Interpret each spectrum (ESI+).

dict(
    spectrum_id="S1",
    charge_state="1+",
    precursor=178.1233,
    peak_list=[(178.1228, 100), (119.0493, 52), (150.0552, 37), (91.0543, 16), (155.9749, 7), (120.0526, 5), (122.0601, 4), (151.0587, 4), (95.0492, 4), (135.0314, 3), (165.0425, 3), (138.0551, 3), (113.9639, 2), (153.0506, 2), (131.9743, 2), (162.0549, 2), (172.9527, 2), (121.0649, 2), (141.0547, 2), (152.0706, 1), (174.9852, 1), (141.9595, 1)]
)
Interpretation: Composition C11H16NO+; not identified further. Elutes at 30 s.
Structure candidates for C11H16NO [M]+, most likely first: [(E)-2-(4-hydroxyphenyl)ethenyl]-trimethylazanium, C[N+](C)(C)C=Cc1ccc(O)cc1, p=10%; trimethyl(phenacyl)azanium, C[N+](C)(C)CC(=O)c1ccccc1, p=4%; not listed, p=86%
Annotated peaks: 91.0543 C7H7+ (C4H9NO lost); 95.0492 C6H7O+ (C5H9N lost); 119.0493 C8H7O+ (C3H9N lost); 122.0601 C7H8NO+ (C4H8 lost); 178.1228 precursor

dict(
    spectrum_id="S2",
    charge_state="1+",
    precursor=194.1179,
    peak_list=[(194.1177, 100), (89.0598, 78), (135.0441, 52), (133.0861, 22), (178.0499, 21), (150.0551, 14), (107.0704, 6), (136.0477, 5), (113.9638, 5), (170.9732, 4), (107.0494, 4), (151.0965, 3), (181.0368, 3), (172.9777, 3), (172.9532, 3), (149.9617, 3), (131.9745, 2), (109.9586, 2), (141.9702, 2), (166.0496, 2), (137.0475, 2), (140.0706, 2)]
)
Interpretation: Composition C11H16NO2+; not identified further. Elutes at 35 s.
Annotated peaks: 107.0494 C7H7O+ (C4H9NO lost); 135.0441 C8H7O2+ (C3H9N lost); 150.0551 C8H8NO2+ (C3H8 lost); 194.1177 precursor

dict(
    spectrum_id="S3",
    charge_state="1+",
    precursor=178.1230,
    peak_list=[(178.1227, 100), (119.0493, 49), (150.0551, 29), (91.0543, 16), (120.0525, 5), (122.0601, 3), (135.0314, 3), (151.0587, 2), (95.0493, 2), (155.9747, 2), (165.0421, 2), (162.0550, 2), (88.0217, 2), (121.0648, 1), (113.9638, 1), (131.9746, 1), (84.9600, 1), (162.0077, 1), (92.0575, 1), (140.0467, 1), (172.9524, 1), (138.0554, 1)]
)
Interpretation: Composition C11H16NO+; not identified further. Elutes at 72 s.
Annotated peaks: 91.0543 C7H7+ (C4H9NO lost); 95.0493 C6H7O+ (C5H9N lost); 119.0493 C8H7O+ (C3H9N lost); 122.0601 C7H8NO+ (C4H8 lost); 178.1227 precursor

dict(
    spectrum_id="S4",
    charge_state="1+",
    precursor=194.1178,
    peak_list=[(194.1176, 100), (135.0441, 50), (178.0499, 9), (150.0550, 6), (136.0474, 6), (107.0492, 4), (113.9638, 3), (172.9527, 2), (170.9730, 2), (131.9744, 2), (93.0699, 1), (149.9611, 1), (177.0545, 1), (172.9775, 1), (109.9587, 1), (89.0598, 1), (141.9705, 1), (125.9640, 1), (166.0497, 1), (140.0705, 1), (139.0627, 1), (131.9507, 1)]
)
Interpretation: Composition C11H16NO2+; not identified further. Elutes at 84 s.
Annotated peaks: 107.0492 C7H7O+ (C4H9NO lost); 135.0441 C8H7O2+ (C3H9N lost); 150.0550 C8H8NO2+ (C3H8 lost); 194.1176 precursor

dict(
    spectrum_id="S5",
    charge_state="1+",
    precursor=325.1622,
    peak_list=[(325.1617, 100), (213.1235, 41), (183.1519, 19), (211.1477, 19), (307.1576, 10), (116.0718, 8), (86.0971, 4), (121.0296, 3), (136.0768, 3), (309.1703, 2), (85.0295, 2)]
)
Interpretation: Unknown. Elutes at 104 s.

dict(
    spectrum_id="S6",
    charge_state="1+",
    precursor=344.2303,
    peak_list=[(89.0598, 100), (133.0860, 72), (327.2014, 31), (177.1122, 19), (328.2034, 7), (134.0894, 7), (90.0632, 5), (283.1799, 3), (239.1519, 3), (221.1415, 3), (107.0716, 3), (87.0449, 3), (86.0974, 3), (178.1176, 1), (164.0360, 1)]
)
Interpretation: heptaethylene glycol, OCCOCCOCCOCCOCCOCCOCCO; C14H30O8, [M+NH4]+. No standard was run. Class: Organooxygen compounds. Elutes at 106 s.
Structure candidates for C14H30O8 [M+NH4]+, most likely first: heptaethylene glycol, OCCOCCOCCOCCOCCOCCOCCO, p=96%; not listed, p=4%
Annotated peaks: 89.0598 C4H9O2+ (piece *CCOCCO); 133.0860 C6H13O3+ (piece *CCOCCOCCO); 177.1122 C8H17O4+ (piece *CCOCCOCCOCCO); 327.2014 C14H31O8+ (NH3 lost)

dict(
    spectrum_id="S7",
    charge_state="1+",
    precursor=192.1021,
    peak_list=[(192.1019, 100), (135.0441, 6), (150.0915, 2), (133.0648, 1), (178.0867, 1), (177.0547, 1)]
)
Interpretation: Composition C11H14NO2+; not identified further. Elutes at 109 s.
Annotated peaks: 133.0648 C9H9O+ (C2H5NO lost); 135.0441 C8H7O2+ (C3H7N lost); 150.0915 C9H12NO+ (C2H2O lost); 178.0867 C10H12NO2+ (CH2 lost); 192.1019 precursor

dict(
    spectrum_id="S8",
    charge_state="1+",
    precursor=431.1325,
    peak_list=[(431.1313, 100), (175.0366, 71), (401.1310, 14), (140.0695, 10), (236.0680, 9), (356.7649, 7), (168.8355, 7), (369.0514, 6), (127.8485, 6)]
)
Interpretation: No annotation. Elutes at 112 s.

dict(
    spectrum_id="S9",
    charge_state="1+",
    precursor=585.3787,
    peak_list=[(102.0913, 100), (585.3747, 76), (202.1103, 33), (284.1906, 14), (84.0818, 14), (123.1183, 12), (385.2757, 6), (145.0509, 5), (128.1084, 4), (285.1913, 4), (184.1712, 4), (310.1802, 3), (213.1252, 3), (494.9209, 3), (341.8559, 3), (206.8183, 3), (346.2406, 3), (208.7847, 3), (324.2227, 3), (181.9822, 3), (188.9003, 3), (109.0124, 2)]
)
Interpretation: Not annotated. Elutes at 115 s.

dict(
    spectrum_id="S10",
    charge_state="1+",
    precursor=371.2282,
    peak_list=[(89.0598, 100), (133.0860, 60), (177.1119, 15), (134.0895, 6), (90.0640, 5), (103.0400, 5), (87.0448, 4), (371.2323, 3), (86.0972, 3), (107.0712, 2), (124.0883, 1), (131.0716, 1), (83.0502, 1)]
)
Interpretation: Octaethylene glycol, OCCOCCOCCOCCOCCOCCOCCOCCO; C16H34O9, [M+H]+. No standard was run. Elutes at 118 s.
Structure candidates for C16H34O9 [M+H]+, most likely first: Octaethylene glycol, OCCOCCOCCOCCOCCOCCOCCOCCO, p=92%; not listed, p=8%
Annotated peaks: 87.0448 C4H7O2+; 89.0598 C4H9O2+ (piece *CCOCCO); 133.0860 C6H13O3+ (piece *CCOCCOCCO); 177.1119 C8H17O4+ (piece *CCOCCOCCOCCO)

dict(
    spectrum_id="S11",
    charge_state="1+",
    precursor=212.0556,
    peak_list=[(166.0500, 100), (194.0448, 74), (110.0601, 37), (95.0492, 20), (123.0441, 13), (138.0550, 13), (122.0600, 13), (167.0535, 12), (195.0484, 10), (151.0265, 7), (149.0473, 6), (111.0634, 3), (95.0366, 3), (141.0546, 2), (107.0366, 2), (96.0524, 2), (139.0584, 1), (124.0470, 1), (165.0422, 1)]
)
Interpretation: Composition C9H10NO5+; not identified further. Class: Benzoxazines. Elutes at 119 s.
Annotated peaks: 95.0492 C6H7O+; 110.0601 C6H8NO+; 122.0600 C7H8NO+ (C2H2O4 lost); 123.0441 C7H7O2+ (C2H3NO3 lost); 138.0550 C7H8NO2+ (C2H2O3 lost); 166.0500 C8H8NO3+ (CH2O2 lost); 194.0448 C9H8NO4+ (H2O lost)

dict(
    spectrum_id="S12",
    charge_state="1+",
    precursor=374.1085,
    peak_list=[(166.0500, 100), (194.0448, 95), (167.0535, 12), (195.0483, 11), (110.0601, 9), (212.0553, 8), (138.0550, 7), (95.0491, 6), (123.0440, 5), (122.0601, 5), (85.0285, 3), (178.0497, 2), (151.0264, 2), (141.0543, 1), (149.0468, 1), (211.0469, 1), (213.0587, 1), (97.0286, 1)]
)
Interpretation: [M+H]+ of C15H19NO10. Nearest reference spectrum DIMBOA + O-Hex, OC1C(O)C(CO)OC(OC2Oc3cc(OC)ccc3N(O)C2=O)C1O; the fit is partial, so an isomer is as likely. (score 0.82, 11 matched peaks). Elutes at 120 s.
Annotated peaks: 85.0285 C4H5O2+; 95.0491 C6H7O+; 110.0601 C6H8NO+; 122.0601 C7H8NO+; 138.0550 C7H8NO2+; 166.0500 C8H8NO3+; 178.0497 C9H8NO3+; 194.0448 C9H8NO4+; 212.0553 C9H10NO5+

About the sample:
Organism: Zea mays
Mass spectrometer: Q-Exactive
Preparation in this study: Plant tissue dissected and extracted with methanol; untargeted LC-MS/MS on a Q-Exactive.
Extract: methanol
Material: corn plant tissue
Treatment: untreated control
Project: Corn-Bacillus Interaction V
